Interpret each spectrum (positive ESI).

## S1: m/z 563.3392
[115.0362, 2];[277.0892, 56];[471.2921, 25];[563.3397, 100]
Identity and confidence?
No annotation. tR 5.5 min.

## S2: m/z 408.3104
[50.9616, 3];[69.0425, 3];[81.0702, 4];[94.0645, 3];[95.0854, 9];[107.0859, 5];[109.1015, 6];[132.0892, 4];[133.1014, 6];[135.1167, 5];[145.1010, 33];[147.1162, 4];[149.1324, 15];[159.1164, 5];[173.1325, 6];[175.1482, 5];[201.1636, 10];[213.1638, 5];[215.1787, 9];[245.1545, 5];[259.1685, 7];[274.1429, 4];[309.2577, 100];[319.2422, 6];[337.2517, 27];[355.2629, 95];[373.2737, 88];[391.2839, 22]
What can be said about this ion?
Formula C24H38O4, ion [M+NH4]+. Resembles 12-Ketolithocholic acid (C(CC(=O)O)C(C)C1CCC2C3CCC4CC(O)CCC4(C)C3CC(=O)C12C) but not peak for peak; possibly an isomer. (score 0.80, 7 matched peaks). tR 5.5 min.

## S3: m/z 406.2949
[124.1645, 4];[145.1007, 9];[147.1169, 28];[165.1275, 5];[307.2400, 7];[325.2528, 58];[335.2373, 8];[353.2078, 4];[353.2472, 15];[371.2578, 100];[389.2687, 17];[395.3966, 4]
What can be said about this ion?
Composition C24H40NO4+; not identified further. Confidence 1.00. tR 5.5 min.

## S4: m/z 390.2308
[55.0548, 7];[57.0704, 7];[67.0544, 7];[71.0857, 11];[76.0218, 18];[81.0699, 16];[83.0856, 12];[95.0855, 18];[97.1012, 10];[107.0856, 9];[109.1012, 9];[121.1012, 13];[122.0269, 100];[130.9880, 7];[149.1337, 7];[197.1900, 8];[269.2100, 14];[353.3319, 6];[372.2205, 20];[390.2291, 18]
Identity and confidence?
C19H36NO5S+; most likely C19H35NO5S as [M+H]+. No structure assigned. Confidence 0.94. tR 5.6 min.
Chance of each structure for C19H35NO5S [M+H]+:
- O=C(O)CCCCCCCCCCCCCCC(=O)NC(CS)C(=O)O (in silico) (0.18)
- other (0.82)

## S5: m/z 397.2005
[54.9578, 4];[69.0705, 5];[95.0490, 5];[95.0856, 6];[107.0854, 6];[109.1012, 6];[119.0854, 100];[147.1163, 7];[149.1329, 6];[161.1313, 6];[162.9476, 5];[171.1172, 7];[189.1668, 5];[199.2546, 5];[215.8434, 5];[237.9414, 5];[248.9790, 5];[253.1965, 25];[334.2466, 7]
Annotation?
Composition C24H29O5+; not identified further. Confidence 0.94. tR 5.6 min.

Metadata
Source given for the study: environmental samples
Mass spectrometer: Q Exactive
Sample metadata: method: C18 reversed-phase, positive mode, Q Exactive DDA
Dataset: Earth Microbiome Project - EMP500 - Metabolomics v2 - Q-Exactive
